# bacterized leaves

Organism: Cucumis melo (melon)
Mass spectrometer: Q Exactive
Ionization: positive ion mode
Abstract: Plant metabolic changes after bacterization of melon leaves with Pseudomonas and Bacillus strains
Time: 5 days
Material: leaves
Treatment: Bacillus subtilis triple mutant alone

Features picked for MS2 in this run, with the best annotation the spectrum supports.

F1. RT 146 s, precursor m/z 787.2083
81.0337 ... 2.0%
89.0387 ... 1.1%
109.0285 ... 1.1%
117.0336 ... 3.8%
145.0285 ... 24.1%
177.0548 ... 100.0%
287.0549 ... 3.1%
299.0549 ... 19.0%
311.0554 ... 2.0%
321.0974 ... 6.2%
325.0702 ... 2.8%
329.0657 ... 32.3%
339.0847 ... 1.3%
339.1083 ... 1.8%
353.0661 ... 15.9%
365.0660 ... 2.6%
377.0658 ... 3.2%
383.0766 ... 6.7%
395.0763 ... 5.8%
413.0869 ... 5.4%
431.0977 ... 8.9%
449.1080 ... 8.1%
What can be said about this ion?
[M+H]+ of C37H38O19: COc1cc(C=CC(=O)OCC2OC(OC3C(c4c(O)cc5oc(-c6ccc(O)c(O)c6)cc(=O)c5c4O)OC(CO)C(O)C3O)C(O)C(O)C2O)ccc1O, or an isomer much like it. Estimated probability 0.99.
Candidates for C37H38O19 [M+H]+, with the chance of each: COc1cc(C=CC(=O)OCC2OC(OC3C(c4c(O)cc5oc(-c6ccc(O)c(O)c6)cc(=O)c5c4O)OC(CO)C(O)C3O)C(O)C(O)C2O)ccc1O, p=0.19; 7-O-(6-feruoylglucosyl)isoorientin, COc1cc(C=CC(=O)OCC2OC(Oc3cc4oc(-c5ccc(O)c(O)c5)cc(=O)c4c(O)c3C3OC(CO)C(O)C(O)C3O)C(O)C(O)C2O)ccc1O, p=0.08; something else, p=0.73
Peaks: 145.0285 = C9H5O2+; 177.0548 = C10H9O3+; 299.0549 = C16H11O6+; 321.0974 = C16H17O7+; 329.0657 = C17H13O7+; 353.0661 = C19H13O7+; 383.0766 = C20H15O8+; 395.0763 = C21H15O8+; 413.0869 = C21H17O9+; 431.0977 = C21H19O10+; 449.1080 = C21H21O11+

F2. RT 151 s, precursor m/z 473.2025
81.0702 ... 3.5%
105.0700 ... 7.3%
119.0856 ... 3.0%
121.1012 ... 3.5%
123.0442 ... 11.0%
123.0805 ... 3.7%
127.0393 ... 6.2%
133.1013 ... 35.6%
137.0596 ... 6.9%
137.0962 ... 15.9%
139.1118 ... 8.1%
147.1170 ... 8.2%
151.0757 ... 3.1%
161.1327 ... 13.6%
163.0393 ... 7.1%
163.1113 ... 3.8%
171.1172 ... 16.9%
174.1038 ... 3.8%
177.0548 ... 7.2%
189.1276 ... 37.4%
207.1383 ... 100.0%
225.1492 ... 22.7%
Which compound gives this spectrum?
The ion is C22H33O11+. Estimated probability 0.99.
Peaks: 105.0700 = C8H9+; 123.0442 = C7H7O2+; 127.0393 = C6H7O3+; 133.1013 = C10H13+; 137.0596 = C8H9O2+; 137.0962 = C9H13O+; 139.1118 = C9H15O+; 147.1170 = C11H15+; 161.1327 = C12H17+; 163.0393 = C9H7O3+; 171.1172 = C13H15+; 177.0548 = C10H9O3+; 189.1276 = C13H17O+; 207.1383 = C13H19O2+; 225.1492 = C13H21O3+

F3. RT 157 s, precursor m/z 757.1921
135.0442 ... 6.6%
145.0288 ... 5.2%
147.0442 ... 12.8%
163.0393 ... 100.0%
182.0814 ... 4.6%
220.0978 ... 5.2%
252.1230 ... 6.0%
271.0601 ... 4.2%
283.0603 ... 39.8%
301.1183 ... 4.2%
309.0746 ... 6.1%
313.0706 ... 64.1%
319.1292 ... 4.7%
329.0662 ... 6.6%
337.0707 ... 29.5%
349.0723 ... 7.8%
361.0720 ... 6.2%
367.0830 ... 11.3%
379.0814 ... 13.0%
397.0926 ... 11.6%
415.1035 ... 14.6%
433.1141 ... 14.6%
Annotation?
Formula C24H41N2O23P ([M+H]+), rings plus double bonds: 6. No structure assigned.
Peaks: 135.0442 = C8H7O2+; 145.0288 = C9H5O2+; 147.0442 = C9H7O2+; 163.0393 = C9H7O3+; 182.0814 = C9H12NO3+; 220.0978 = C12H14NO3+; 252.1230 = C13H18NO4+; 271.0601 = C15H11O5+; 283.0603 = C16H11O5+; 301.1183 = C16H17N2O4+; 309.0746 = C11H18O8P+; 313.0706 = C17H13O6+; 319.1292 = C16H19N2O5+; 329.0662 = C17H13O7+; 337.0707 = C19H13O6+; 379.0814 = C21H15O7+; 433.1141 = C21H21O10+

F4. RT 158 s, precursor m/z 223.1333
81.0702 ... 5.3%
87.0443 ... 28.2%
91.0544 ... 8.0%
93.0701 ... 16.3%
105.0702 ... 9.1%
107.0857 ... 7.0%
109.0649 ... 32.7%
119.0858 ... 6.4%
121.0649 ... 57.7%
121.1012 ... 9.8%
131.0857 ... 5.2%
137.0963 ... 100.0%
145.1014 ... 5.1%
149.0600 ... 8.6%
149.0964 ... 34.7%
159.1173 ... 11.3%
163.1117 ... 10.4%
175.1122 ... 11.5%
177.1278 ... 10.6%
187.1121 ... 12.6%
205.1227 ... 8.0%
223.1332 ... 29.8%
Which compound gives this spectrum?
The ion is C13H19O3+. Estimated probability 1.00.
Peaks: 81.0702 = C6H9+; 87.0443 = C4H7O2+; 91.0544 = C7H7+; 93.0701 = C7H9+; 105.0702 = C8H9+; 107.0857 = C8H11+; 109.0649 = C7H9O+; 119.0858 = C9H11+; 121.0649 = C8H9O+; 121.1012 = C9H13+; 131.0857 = C10H11+ (C3H8O3 lost); 137.0963 = C9H13O+ (C4H6O2 lost); 145.1014 = C11H13+ (C2H6O3 lost); 149.0600 = C9H9O2+ (C4H10O lost); 149.0964 = C10H13O+ (C3H6O2 lost); 159.1173 = C12H15+ (CH2O2 + H2O lost); 163.1117 = C11H15O+ (C2H4O2 lost); 175.1122 = C12H15O+ (CH4O2 lost); 177.1278 = C12H17O+ (CH2O2 lost); 187.1121 = C13H15O+ (2 H2O lost); 205.1227 = C13H17O2+ (H2O lost); 223.1332 = C13H19O3+ precursor

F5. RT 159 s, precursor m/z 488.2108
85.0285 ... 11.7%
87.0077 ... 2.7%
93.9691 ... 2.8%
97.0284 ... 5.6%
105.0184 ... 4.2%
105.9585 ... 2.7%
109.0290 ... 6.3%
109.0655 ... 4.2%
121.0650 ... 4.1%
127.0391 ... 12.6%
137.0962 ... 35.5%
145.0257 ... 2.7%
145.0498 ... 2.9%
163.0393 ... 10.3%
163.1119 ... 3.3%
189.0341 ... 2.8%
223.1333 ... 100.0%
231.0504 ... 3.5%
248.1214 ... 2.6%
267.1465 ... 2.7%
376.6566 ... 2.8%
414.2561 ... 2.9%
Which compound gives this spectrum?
C22H34NO11+; most likely C22H30O11 as [M+NH4]+. No structure assigned. Estimated probability 0.94.
Peaks: 85.0285 = C4H5O2+; 97.0284 = C5H5O2+; 105.0184 = C3H5O4+; 109.0290 = C6H5O2+; 109.0655 = C7H9O+; 121.0650 = C8H9O+; 127.0391 = C6H7O3+; 137.0962 = C9H13O+; 163.0393 = C9H7O3+; 223.1333 = C13H19O3+

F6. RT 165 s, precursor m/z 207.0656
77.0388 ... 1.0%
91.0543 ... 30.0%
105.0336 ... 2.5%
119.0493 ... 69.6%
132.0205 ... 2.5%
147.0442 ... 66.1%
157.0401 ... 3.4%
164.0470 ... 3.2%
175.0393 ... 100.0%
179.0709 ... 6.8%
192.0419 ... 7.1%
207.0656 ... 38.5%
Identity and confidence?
The ion is C11H11O4+. Estimated probability 1.00.
Peaks: 91.0543 = C7H7+; 119.0493 = C8H7O+ (C3H4O3 lost); 147.0442 = C9H7O2+ (C2H4O2 lost); 175.0393 = C10H7O3+ (CH4O lost); 179.0709 = C10H11O3+ (CO lost); 207.0656 = C11H11O4+ precursor

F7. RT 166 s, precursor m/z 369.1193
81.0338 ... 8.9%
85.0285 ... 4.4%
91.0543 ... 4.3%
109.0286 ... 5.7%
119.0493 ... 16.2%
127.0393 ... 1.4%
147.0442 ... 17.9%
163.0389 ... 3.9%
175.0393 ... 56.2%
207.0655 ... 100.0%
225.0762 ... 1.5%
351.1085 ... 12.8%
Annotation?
The ion is C17H21O9+. Estimated probability 1.00.
Peaks: 81.0338 = C5H5O+; 85.0285 = C4H5O2+; 91.0543 = C7H7+; 109.0286 = C6H5O2+; 119.0493 = C8H7O+; 147.0442 = C9H7O2+; 175.0393 = C10H7O3+; 207.0655 = C11H11O4+; 351.1085 = C17H19O8+ (H2O lost)

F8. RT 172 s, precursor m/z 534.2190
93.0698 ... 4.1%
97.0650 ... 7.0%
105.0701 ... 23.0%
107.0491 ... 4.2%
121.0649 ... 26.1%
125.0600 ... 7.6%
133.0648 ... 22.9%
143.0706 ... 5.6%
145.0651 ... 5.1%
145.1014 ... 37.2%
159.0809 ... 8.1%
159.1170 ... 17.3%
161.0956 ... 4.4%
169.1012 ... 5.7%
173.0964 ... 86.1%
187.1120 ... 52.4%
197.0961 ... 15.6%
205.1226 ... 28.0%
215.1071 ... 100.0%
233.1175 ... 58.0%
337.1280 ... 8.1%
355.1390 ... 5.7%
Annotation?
C23H36NO13+; most likely C23H32O13 as [M+NH4]+. No structure assigned. Estimated probability 1.00.
Peaks: 93.0698 = C7H9+; 97.0650 = C6H9O+; 105.0701 = C8H9+; 107.0491 = C7H7O+; 121.0649 = C8H9O+; 125.0600 = C7H9O2+; 133.0648 = C9H9O+; 143.0706 = C7H11O3+; 145.0651 = C10H9O+; 145.1014 = C11H13+; 159.0809 = C11H11O+; 159.1170 = C12H15+; 161.0956 = C11H13O+; 169.1012 = C13H13+; 173.0964 = C12H13O+; 187.1120 = C13H15O+; 197.0961 = C14H13O+; 205.1226 = C13H17O2+; 215.1071 = C14H15O2+; 233.1175 = C14H17O3+; 337.1280 = C17H21O7+; 355.1390 = C17H23O8+

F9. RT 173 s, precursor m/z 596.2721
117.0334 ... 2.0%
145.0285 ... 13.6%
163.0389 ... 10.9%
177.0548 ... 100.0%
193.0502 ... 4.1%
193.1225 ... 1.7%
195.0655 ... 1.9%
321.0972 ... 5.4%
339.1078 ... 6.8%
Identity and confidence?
C29H42NO12+; most likely C29H38O12 as [M+NH4]+. No structure assigned. Estimated probability 0.99.
Peaks: 145.0285 = C9H5O2+; 163.0389 = C9H7O3+; 177.0548 = C10H9O3+; 193.0502 = C10H9O4+; 321.0972 = C16H17O7+; 339.1078 = C16H19O8+

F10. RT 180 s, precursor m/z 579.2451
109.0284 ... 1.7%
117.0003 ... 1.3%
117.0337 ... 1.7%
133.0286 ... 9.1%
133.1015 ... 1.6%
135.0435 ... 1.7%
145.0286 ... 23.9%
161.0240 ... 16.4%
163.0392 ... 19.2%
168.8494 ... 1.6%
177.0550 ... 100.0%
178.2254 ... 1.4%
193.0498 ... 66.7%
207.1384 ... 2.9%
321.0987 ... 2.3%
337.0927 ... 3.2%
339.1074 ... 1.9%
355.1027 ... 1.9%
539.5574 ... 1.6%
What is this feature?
The ion is C29H39O12+. Estimated probability 0.96.
Peaks: 133.0286 = C8H5O2+; 145.0286 = C9H5O2+; 161.0240 = C9H5O3+; 163.0392 = C9H7O3+; 177.0550 = C10H9O3+; 193.0498 = C10H9O4+

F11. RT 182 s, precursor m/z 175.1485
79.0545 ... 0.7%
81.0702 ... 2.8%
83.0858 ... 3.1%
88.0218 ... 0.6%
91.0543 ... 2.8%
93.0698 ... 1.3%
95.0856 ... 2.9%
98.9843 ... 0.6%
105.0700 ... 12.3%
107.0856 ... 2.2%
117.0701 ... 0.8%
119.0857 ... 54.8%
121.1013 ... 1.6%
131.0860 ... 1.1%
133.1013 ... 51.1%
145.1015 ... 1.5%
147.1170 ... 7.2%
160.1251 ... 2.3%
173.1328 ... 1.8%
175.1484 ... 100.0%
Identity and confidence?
The ion is C13H19+. Estimated probability 1.00.
Candidates for C13H20O [M+H-H2O]+, with the chance of each: 2,5,5-trimethyl-1,3,6,7-tetrahydronaphthalen-2-ol, CC1(O)CC=C2C(=CCCC2(C)C)C1, p=0.12; CC1=CC2=CC(O)CC(C)(C)C2CC1 (in silico), p=0.03; something else, p=0.85
Peaks: 81.0702 = C6H9+ (C7H10 lost); 83.0858 = C6H11+ (C7H8 lost); 91.0543 = C7H7+ (C6H12 lost); 95.0856 = C7H11+ (C6H8 lost); 105.0700 = C8H9+ (C5H10 lost); 107.0856 = C8H11+ (C5H8 lost); 119.0857 = C9H11+ (C4H8 lost); 133.1013 = C10H13+ (C3H6 lost); 147.1170 = C11H15+ (C2H4 lost); 175.1484 = C13H19+ precursor

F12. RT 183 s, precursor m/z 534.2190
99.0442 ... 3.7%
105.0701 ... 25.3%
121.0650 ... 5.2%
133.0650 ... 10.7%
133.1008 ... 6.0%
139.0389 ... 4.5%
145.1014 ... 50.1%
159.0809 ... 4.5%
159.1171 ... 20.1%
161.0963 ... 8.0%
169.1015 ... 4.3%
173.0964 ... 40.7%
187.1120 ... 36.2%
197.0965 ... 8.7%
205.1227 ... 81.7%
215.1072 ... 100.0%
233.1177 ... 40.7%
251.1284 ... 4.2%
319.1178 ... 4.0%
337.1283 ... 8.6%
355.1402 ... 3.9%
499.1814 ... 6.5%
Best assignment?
C23H36NO13+; most likely C23H32O13 as [M+NH4]+. No structure assigned. Estimated probability 0.98.
Peaks: 105.0701 = C8H9+; 121.0650 = C8H9O+; 133.0650 = C9H9O+; 133.1008 = C10H13+; 139.0389 = C7H7O3+; 145.1014 = C11H13+; 159.0809 = C11H11O+; 159.1171 = C12H15+; 161.0963 = C11H13O+; 169.1015 = C13H13+; 173.0964 = C12H13O+; 187.1120 = C13H15O+; 197.0965 = C14H13O+; 205.1227 = C13H17O2+; 215.1072 = C14H15O2+; 233.1177 = C14H17O3+; 251.1284 = C14H19O4+; 337.1283 = C17H21O7+; 499.1814 = C23H31O12+ (H2O + NH3 lost)

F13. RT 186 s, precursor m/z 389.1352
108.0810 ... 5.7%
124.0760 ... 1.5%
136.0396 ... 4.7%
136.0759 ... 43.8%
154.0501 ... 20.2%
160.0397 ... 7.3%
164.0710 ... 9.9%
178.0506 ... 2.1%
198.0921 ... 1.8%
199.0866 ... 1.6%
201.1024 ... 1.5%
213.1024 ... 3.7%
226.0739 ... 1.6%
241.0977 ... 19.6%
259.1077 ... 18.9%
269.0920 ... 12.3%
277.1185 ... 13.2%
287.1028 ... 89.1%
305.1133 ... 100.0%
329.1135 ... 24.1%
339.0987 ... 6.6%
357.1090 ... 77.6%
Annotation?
C19H21N2O7+; most likely C19H20N2O7 as [M+H]+. No structure assigned. Estimated probability 0.96.
Peaks: 108.0810 = C7H10N+; 136.0396 = C7H6NO2+; 136.0759 = C8H10NO+; 154.0501 = C7H8NO3+; 160.0397 = C9H6NO2+; 164.0710 = C9H10NO2+; 241.0977 = C14H13N2O2+; 259.1077 = C14H15N2O3+; 269.0920 = C15H13N2O3+; 277.1185 = C14H17N2O4+; 287.1028 = C15H15N2O4+; 305.1133 = C15H17N2O5+ (C4H4O2 lost); 329.1135 = C17H17N2O5+ (C2H4O2 lost); 339.0987 = C18H15N2O5+ (CH6O2 lost); 357.1090 = C18H17N2O6+ (CH4O lost)

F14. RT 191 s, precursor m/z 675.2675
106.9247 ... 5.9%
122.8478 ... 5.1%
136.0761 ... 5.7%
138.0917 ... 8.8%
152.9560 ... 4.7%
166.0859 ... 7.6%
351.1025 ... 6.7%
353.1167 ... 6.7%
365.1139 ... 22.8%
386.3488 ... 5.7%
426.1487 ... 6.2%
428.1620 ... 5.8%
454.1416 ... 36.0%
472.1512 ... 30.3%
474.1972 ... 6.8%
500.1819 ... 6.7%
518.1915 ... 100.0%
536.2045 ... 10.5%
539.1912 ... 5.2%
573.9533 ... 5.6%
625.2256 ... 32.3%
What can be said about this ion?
C35H39N4O10+; most likely C35H38N4O10 as [M+H]+. No structure assigned. Estimated probability 0.96.
Peaks: 136.0761 = C8H10NO+; 138.0917 = C8H12NO+; 166.0859 = C9H12NO2+; 353.1167 = C24H17O3+; 365.1139 = C20H17N2O5+; 428.1620 = C25H22N3O4+; 472.1512 = C26H22N3O6+; 500.1819 = C28H26N3O6+; 518.1915 = C28H28N3O7+; 536.2045 = C28H30N3O8+

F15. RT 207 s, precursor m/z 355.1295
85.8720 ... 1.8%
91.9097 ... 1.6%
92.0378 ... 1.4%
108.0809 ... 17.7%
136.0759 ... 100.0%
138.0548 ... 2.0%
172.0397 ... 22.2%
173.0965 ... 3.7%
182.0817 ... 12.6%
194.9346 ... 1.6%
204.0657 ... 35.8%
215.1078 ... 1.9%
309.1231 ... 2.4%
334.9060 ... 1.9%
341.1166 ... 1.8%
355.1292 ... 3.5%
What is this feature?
The ion is best explained as C19H19N2O5+.
Peaks: 108.0809 = C7H10N+; 136.0759 = C8H10NO+; 172.0397 = C10H6NO2+; 182.0817 = C9H12NO3+; 204.0657 = C11H10NO3+; 355.1292 = C19H19N2O5+ precursor

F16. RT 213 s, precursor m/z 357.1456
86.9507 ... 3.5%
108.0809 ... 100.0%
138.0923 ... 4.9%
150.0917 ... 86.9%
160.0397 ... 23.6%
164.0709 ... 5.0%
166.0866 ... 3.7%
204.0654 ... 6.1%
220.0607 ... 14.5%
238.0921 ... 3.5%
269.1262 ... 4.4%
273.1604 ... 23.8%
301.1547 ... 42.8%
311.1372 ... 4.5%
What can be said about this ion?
Best ion formula, uncertain: C19H21N2O5+. Estimated probability 0.51.
Peaks: 108.0809 = C7H10N+; 138.0923 = C8H12NO+; 150.0917 = C9H12NO+; 160.0397 = C9H6NO2+; 164.0709 = C9H10NO2+; 204.0654 = C11H10NO3+; 220.0607 = C11H10NO4+; 273.1604 = C16H21N2O2+ (C3O3 lost); 301.1547 = C17H21N2O3+ (C2O2 lost)

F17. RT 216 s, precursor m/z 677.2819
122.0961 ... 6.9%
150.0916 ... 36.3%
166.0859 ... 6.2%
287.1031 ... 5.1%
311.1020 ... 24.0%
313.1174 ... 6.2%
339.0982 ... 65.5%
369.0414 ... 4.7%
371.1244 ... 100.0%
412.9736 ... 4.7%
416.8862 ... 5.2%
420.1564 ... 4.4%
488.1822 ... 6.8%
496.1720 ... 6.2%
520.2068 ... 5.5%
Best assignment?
The ion is C35H41N4O10+. Estimated probability 0.92.
Peaks: 122.0961 = C8H12N+; 150.0916 = C9H12NO+; 166.0859 = C9H12NO2+; 287.1031 = C15H15N2O4+; 311.1020 = C17H15N2O4+; 313.1174 = C17H17N2O4+; 339.0982 = C18H15N2O5+; 371.1244 = C19H19N2O6+; 420.1564 = C23H22N3O5+; 488.1822 = C27H26N3O6+; 496.1720 = C25H26N3O8+; 520.2068 = C28H30N3O7+

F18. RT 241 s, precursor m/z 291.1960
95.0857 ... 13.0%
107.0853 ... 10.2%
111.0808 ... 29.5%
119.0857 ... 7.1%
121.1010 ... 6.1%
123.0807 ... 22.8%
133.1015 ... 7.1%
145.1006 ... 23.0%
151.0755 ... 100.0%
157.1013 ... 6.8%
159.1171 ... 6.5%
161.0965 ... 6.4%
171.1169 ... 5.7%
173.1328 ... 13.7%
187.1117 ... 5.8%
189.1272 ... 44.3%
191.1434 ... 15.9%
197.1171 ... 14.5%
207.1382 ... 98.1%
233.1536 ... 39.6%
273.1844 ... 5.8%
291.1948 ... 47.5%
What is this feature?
The ion is C18H27O3+. Estimated probability 0.99.
Peaks: 95.0857 = C7H11+; 107.0853 = C8H11+; 111.0808 = C7H11O+; 119.0857 = C9H11+; 121.1010 = C9H13+; 123.0807 = C8H11O+; 133.1015 = C10H13+; 145.1006 = C11H13+; 151.0755 = C9H11O2+; 157.1013 = C12H13+; 159.1171 = C12H15+; 161.0965 = C11H13O+; 171.1169 = C13H15+; 173.1328 = C13H17+; 187.1117 = C13H15O+; 189.1272 = C13H17O+; 191.1434 = C13H19O+; 197.1171 = C11H17O3+ (C7H10 lost); 207.1382 = C13H19O2+ (C5H8O lost); 233.1536 = C15H21O2+ (C3H6O lost); 273.1844 = C18H25O2+ (H2O lost); 291.1948 = C18H27O3+ precursor

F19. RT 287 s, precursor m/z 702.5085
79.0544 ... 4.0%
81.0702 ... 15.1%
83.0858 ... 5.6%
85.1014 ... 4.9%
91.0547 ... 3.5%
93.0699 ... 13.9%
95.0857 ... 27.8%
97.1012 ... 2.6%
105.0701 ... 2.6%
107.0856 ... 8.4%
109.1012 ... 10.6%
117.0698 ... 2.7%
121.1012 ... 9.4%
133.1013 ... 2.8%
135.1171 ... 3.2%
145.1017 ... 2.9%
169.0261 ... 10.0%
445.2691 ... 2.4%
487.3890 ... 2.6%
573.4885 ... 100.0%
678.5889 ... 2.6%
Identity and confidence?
The ion is C38H73NO8P+. Likely class: Glycerophospholipids. Estimated probability 0.99.
Peaks: 79.0544 = C6H7+; 81.0702 = C6H9+; 83.0858 = C6H11+; 85.1014 = C6H13+; 93.0699 = C7H9+; 95.0857 = C7H11+; 107.0856 = C8H11+; 109.1012 = C8H13+; 121.1012 = C9H13+; 169.0261 = C4H10O5P+; 573.4885 = C37H65O4+

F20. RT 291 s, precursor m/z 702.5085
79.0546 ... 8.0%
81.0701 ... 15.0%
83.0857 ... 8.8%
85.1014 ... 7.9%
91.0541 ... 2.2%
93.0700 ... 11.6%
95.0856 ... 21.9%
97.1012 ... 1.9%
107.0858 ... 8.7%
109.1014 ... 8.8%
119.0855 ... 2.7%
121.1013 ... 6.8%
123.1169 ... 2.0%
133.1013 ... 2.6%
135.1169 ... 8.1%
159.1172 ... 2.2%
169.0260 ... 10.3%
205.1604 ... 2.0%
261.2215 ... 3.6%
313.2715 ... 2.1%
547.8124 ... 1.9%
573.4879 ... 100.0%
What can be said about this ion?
The ion is C38H73NO8P+. Estimated probability 0.99.
Peaks: 79.0546 = C6H7+; 81.0701 = C6H9+; 83.0857 = C6H11+; 85.1014 = C6H13+; 93.0700 = C7H9+; 95.0856 = C7H11+; 107.0858 = C8H11+; 109.1014 = C8H13+; 121.1013 = C9H13+; 135.1169 = C10H15+; 169.0260 = C4H10O5P+; 573.4879 = C37H65O4+
